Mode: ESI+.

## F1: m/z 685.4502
86.0966;1000 C5H12N+
112.0103;39
154.1588;66 C10H20N+
183.1129;62 C9H15N2O2+
185.1658;56 C10H21N2O+
187.8241;42
199.1807;565 C11H23N2O+
201.1233;329 C9H17N2O3+
203.9343;44
215.1030;87 C9H15N2O4+
227.1753;495 C12H23N2O2+
229.1180;190 C10H17N2O4+
236.7886;37
245.1873;71 C12H25N2O3+
267.2426;89 C16H31N2O+
281.2210;39
295.2393;50 C17H31N2O2+
326.2439;51 C17H32N3O3+
328.1848;201
342.2019;83 C16H28N3O5+
395.2667;89 C20H35N4O4+
441.2690;215
554.3563;95 C27H48N5O7+
657.9711;41
685.4496;271 precursor
Interpretation: C33H61N6O9+; most likely C33H60N6O9 as [M+H]+. No structure assigned. Class: Carboxylic acids and derivatives. Retention 4.0 min.

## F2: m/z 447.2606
85.9777;29
86.0967;495 C5H12N+
91.0542;98 C7H7+
114.0915;72 C6H12NO+
115.8622;27
118.0652;112 C8H8N+
130.0653;96 C9H8N+
132.0811;201 C9H10N+
132.1019;179 C6H14NO2+
160.0768;39
169.1002;56
175.0867;172 C10H11N2O+
186.1277;123 C13H16N+
187.0867;916 C11H11N2O+
203.0815;343 C11H11N2O2+
203.1546;63 C13H19N2+
211.1801;45 C12H23N2O+
214.1220;34
231.1496;496 C14H19N2O+
243.1492;523 C15H19N2O+
271.1443;1000 C16H19N2O2+
288.1706;73 C16H22N3O2+
299.1394;107 C17H19N2O3+
316.1648;92 C17H22N3O3+
334.1761;182 C17H24N3O4+
356.2328;40 C21H30N3O2+ loss of C2H5NO3
402.2390;334 C22H32N3O4+ loss of CH3NO
447.2616;96 precursor
Interpretation: C23H35N4O5+; most likely C23H34N4O5 as [M+H]+. No structure assigned. Retention 4.0 min.

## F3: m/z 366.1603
157.1227;44 C9H17O2+
182.0497;489 C6H8N5S+
194.0497;337 C7H8N5S+
250.1123;1000 C11H16N5S+
366.1597;142 precursor
Interpretation: C16H24N5O3S+; most likely C16H23N5O3S as [M+H]+. No structure assigned. Class: Purine nucleosides. Retention 4.1 min.
Candidates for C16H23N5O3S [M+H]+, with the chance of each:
CSc1nc(NCC=C(C)C)c2ncn(C3CC(O)C(CO)O3)c2n1 (in silico) (19%)
something else (81%)

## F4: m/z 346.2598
81.0702;36 C6H9+
88.0395;102 C3H6NO2+
95.0857;34 C7H11+
97.1012;21 C7H13+
106.0500;1000 C3H8NO3+
109.1014;30 C8H13+
135.1173;22
223.1695;69
227.2193;23
310.2384;26
328.2476;141 C18H34NO4+ loss of H2O
Interpretation: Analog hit: Ser-C15:0 | CCCCCCCCCCCCCCC(=O)NC(CO)C(=O)O | [M+H]+ | delta +15.9949 | +O. (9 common, 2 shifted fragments) Formula C18H35NO5, [M+H]+. Most simply an extra oxygen (hydroxylated or oxidized form), position undetermined. The link is tentative. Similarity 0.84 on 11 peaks. Retention 4.1 min.

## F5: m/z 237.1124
91.0543;25
105.0700;276 C8H9+
119.0494;21
119.0857;69 C9H11+
121.0651;92 C8H9O+
128.0621;41
133.0649;145 C9H9O+
143.0857;62 C11H11+ loss of C2H6O4
145.0648;40
146.0728;44
147.0807;89 C10H11O+ loss of C3H6O3
158.0725;22
159.0805;23
160.0884;397 C11H12O+•
161.0967;45 C11H13O+ loss of C2H4O3
165.0549;41 C9H9O3+ loss of C4H8O
173.0962;45 C12H13O+ loss of CH2O2 + H2O
175.1119;1000 C12H15O+ loss of CH2O3
177.0546;35
191.1435;21
201.0910;237 C13H13O2+ loss of 2 H2O
204.0783;73
219.1018;346 C13H15O3+ loss of H2O
237.1125;38 precursor
Interpretation: C13H17O4+; most likely C13H16O4 as [M+H]+. No structure assigned. Retention 4.2 min.

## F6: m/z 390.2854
81.0702;31
83.0857;20
88.0395;156 C3H6NO2+
106.0500;1000 C3H8NO3+
264.9792;29
336.2549;37
354.2639;188 C20H36NO4+ loss of 2 H2O
372.2748;176 C20H38NO5+ loss of H2O
Interpretation: C20H40NO6+; most likely C20H39NO6 as [M+H]+. No structure assigned. Retention 4.2 min.

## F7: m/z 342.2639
76.0395;47 C2H6NO2+
83.0859;41 C6H11+
91.9052;74
95.0859;38
102.0551;255 C4H8NO2+
106.0498;84 C3H8NO3+
109.1009;42 C8H13+
112.0880;35
120.0657;1000 C4H10NO3+
253.7513;37
255.0140;36
278.2482;42 C18H32NO+ loss of CH2O2 + H2O
309.8881;37
324.2531;47 C19H34NO3+ loss of H2O
342.2642;127 precursor
Interpretation: Composition C19H36NO4+; not identified further. Class: Carboxylic acids and derivatives. Retention 4.2 min.

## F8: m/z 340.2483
79.0545;27 C6H7+
81.0700;81 C6H9+
88.0395;119 C3H6NO2+
91.0543;20 C7H7+
91.9045;27
93.0701;29 C7H9+
95.0857;148 C7H11+
97.0649;26
106.0500;1000 C3H8NO3+
107.0857;29 C8H11+
109.1014;48 C8H13+
119.0856;23 C9H11+
121.1012;41 C9H13+
123.1163;22 C9H15+
133.1013;29 C10H13+
135.1171;50 C10H15+
161.1326;71 C12H17+
217.1967;23
235.2062;21 C16H27O+
322.2393;31 C19H32NO3+ loss of H2O
340.2487;160 precursor
Interpretation: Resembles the [M+H]+ spectrum of FA 22:2 amide of serine (m/z 424.3421); the precursor differs by -C6H12. (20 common, 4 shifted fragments) Ion C19H34NO4+, neutral C19H33NO4. Probably C6H12 fewer (shorter chain); the site is not known. Retention 4.2 min.

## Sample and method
Species: Bacillus subtilis
Instrument: Q Exactive
Study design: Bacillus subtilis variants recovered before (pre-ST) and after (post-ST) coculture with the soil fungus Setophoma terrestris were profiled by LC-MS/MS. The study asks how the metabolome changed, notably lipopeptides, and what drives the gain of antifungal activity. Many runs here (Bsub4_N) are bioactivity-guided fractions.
Data set: Bacillus-Fungus interaction IV
MassIVE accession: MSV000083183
